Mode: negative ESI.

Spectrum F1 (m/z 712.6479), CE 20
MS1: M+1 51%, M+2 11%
m/z 267.2350 intensité 182 (C17H31O2-)
m/z 366.3785 intensité 85
m/z 367.3619 intensité 128
m/z 392.3850 intensité 77
m/z 408.3798 intensité 148
m/z 410.3969 intensité 243 (C26H52NO2-)
m/z 411.4066 intensité 57
m/z 422.4108 intensité 251
m/z 423.4053 intensité 91
m/z 630.6232 intensité 47 (C42H80NO2- (loss of CH6O4))
m/z 631.6006 intensité 49 (C42H79O3- (loss of CH7NO3))
m/z 666.6348 intensité 999 (C42H84NO4- (loss of CH2O2))
m/z 667.6441 intensité 460
m/z 668.6525 intensité 189 (C42H86NO4- (loss of CO2))
Ion formula C43H86NO6-; adduct and structure open. Class: Sphingolipids. Estimated probability 0.99. Retention time: 370 s.

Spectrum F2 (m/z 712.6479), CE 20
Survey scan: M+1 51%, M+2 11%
m/z 255.2316 intensité 52 (C16H31O2-)
m/z 267.2330 intensité 152 (C17H31O2-)
m/z 366.3817 intensité 149
m/z 367.3618 intensité 196
m/z 392.3915 intensité 60 (C26H50NO-)
m/z 409.3842 intensité 54
m/z 410.4023 intensité 213 (C26H52NO2-)
m/z 422.4030 intensité 301 (C27H52NO2-)
m/z 423.4077 intensité 89
m/z 630.6208 intensité 78 (C42H80NO2- (loss of CH6O4))
m/z 666.5286 intensité 58
m/z 666.6433 intensité 999 (C42H84NO4- (loss of CH2O2))
m/z 667.6400 intensité 580
m/z 668.6378 intensité 82
Ion formula C43H86NO6-; adduct and structure open. Estimated probability 1.00. Retention time: 371 s.

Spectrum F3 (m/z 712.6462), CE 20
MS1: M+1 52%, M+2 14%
m/z 267.2292 intensité 117
m/z 366.3786 intensité 83
m/z 367.3600 intensité 229 (C24H47O2-)
m/z 392.3876 intensité 102 (C26H50NO-)
m/z 392.9583 intensité 80
m/z 408.3768 intensité 109
m/z 409.3724 intensité 76 (C26H49O3-)
m/z 409.4958 intensité 98
m/z 410.4031 intensité 408 (C26H52NO2-)
m/z 422.4031 intensité 255 (C27H52NO2-)
m/z 423.4085 intensité 102
m/z 666.6424 intensité 999 (C42H84NO4- (loss of CH2O2))
m/z 667.6508 intensité 699
m/z 668.6503 intensité 171 (C42H86NO4- (loss of CO2))
Ion formula C43H86NO6-; adduct and structure open. Class: Sphingolipids. Estimated probability 1.00. Retention time: 371 s.

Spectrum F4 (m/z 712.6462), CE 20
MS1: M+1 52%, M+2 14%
m/z 267.2363 intensité 98
m/z 366.3784 intensité 130
m/z 367.3661 intensité 143
m/z 368.3619 intensité 59
m/z 392.3824 intensité 57
m/z 408.3872 intensité 141 (C26H50NO2-)
m/z 410.3848 intensité 101
m/z 410.4030 intensité 280 (C26H52NO2-)
m/z 422.3992 intensité 188 (C27H52NO2-)
m/z 423.4088 intensité 163
m/z 423.8028 intensité 71
m/z 630.5997 intensité 76 (C38H80NO5- (loss of C5H6O))
m/z 666.6435 intensité 999 (C42H84NO4- (loss of CH2O2))
m/z 667.6379 intensité 646
Ion formula C43H86NO6-; adduct and structure open. Class: Sphingolipids. Estimated probability 1.00. Retention time: 371 s.

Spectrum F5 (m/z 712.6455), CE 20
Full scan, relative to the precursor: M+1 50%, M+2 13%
m/z 255.2446 intensité 83
m/z 262.1886 intensité 55
m/z 267.2303 intensité 99 (C17H31O2-)
m/z 367.3629 intensité 110
m/z 408.3854 intensité 135 (C26H50NO2-)
m/z 410.3950 intensité 254
m/z 411.4048 intensité 66
m/z 422.4003 intensité 340 (C27H52NO2-)
m/z 423.4173 intensité 58 (C28H55O2-)
m/z 649.8775 intensité 85
m/z 666.6380 intensité 999 (C42H84NO4- (loss of CH2O2))
m/z 667.6482 intensité 654
m/z 668.6276 intensité 120
m/z 668.6669 intensité 69
Ion formula C43H86NO6-; adduct and structure open. Estimated probability 1.00. Retention time: 372 s.

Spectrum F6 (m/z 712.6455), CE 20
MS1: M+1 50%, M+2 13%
m/z 267.2382 intensité 310
m/z 366.3702 intensité 73
m/z 367.3440 intensité 227
m/z 368.3680 intensité 78
m/z 408.3889 intensité 82
m/z 410.3971 intensité 291 (C26H52NO2-)
m/z 411.4136 intensité 61
m/z 422.4009 intensité 183 (C27H52NO2-)
m/z 423.4046 intensité 111
m/z 424.4177 intensité 59 (C27H54NO2-)
m/z 648.6312 intensité 79 (C42H82NO3- (loss of CH2O2 + H2O))
m/z 666.6426 intensité 999 (C42H84NO4- (loss of CH2O2))
m/z 667.6421 intensité 766
m/z 668.6443 intensité 183
Ion formula C43H86NO6-; adduct and structure open. Class: Sphingolipids. Estimated probability 1.00. Retention time: 372 s.

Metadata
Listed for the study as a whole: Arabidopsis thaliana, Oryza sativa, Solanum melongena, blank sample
Instrument: Waters XEVO-G2QTOF
Study: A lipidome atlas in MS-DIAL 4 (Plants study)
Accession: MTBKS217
